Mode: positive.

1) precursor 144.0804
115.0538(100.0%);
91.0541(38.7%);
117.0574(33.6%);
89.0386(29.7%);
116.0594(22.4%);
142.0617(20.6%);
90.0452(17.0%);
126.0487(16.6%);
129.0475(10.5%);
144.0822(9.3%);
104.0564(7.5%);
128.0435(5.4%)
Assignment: Ion formula C10H10N+; adduct and structure open. Confidence 0.92. RT 164 s.

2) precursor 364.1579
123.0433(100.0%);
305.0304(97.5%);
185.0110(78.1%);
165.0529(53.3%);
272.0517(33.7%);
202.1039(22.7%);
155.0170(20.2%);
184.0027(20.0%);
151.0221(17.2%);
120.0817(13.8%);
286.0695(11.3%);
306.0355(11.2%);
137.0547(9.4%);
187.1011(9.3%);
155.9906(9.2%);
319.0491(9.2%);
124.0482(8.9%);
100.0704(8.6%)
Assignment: Unassigned. RT 175 s.

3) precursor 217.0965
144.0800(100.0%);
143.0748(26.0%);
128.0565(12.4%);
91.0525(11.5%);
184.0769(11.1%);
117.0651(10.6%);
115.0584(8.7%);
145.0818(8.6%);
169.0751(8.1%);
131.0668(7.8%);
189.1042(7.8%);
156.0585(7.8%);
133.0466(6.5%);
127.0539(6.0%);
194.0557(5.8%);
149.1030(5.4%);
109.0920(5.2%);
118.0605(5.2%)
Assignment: C12H13N2O2+; most likely C12H12N2O2 as [M+H]+. No structure assigned. Confidence 0.92. RT 176 s.
Chance of each structure for C12H12N2O2 [M+H]+: N-[2-(1H-indol-3-yl)ethyl]-2-oxoacetamide, O=CC(=O)NCCc1c[nH]c2ccccc12, p=0.22 | not listed, p=0.78

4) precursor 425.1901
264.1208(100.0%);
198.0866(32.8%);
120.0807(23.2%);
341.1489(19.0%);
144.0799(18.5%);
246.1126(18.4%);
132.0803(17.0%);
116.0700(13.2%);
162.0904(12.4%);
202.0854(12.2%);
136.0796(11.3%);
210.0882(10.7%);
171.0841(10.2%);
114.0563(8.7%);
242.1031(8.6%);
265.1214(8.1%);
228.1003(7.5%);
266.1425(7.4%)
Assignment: C20H29N2O8+; most likely C20H28N2O8 as [M+H]+. No structure assigned. Confidence 0.94. RT 189 s.
Chance of each structure for C20H28N2O8 [M+H]+: O=C(CNC(Cc1ccccc1)C(=O)N1CCCC1C(=O)O)C(O)C(O)C(O)CO (in silico), p=0.19 | O=C(O)C1CCCN1C(=O)C(Cc1ccccc1)NCC1(O)OC(CO)C(O)C1O (in silico), p=0.04 | not listed, p=0.77

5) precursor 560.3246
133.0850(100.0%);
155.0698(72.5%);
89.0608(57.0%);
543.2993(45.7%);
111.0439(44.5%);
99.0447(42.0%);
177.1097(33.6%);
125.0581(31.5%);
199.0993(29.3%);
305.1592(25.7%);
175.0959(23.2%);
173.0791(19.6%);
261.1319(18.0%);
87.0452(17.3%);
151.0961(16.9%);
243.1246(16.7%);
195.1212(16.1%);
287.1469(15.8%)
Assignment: Ion formula C24H50NO13+; adduct and structure open. Confidence 0.99. RT 204 s.

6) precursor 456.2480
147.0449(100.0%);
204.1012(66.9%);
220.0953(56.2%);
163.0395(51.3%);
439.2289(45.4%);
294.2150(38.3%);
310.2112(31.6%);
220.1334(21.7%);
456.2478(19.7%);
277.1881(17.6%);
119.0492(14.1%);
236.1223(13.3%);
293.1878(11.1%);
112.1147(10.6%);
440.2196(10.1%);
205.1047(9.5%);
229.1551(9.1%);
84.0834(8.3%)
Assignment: C25H34N3O5+; most likely C25H33N3O5 as [M+H]+. No structure assigned. Confidence 0.91. RT 206 s.
Chance of each structure for C25H33N3O5 [M+H]+: NCCCNCCCCN(C(=O)C=Cc1ccc(O)cc1)C(=O)CCc1ccc(O)c(O)c1, p=0.17 | O=C(C=Cc1ccc(O)cc1)NCCCNCCCCNC(=O)CCc1ccc(O)c(O)c1 (in silico), p=0.07 | O=C(C=Cc1ccc(O)c(O)c1)NCCCNCCCCNC(=O)CCc1ccc(O)cc1 (in silico), p=0.05 | not listed, p=0.71

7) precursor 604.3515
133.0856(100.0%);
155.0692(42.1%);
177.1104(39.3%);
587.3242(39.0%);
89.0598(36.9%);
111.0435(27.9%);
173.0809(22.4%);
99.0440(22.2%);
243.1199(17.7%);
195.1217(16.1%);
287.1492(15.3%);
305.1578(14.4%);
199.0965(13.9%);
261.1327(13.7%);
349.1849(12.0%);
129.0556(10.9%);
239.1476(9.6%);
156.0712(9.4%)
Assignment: C26H54NO14+; most likely C26H50O14 as [M+NH4]+. No structure assigned. Confidence 0.94. RT 209 s.

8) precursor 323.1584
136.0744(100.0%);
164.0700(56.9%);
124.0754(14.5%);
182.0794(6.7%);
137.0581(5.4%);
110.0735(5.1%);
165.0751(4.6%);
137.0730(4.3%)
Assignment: Ion formula C16H23N2O5+; adduct and structure open. Confidence 0.98. RT 210 s.

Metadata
Listed for the study as a whole: Homo sapiens, Bacteria
Instrument: Orbitrap Fusion
Preparation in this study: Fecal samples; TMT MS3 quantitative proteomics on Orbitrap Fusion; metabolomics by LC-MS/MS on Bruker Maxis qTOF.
Study design: Fecal samples from patients with ulcerative colitis of varying endoscopic severity were profiled by metabolomics and TMT metaproteomics. The design compares severity groups (UC 1 to 5) based on clinical endoscopic scores.
Project: UC Severity Multiomics MSV000082094
MassIVE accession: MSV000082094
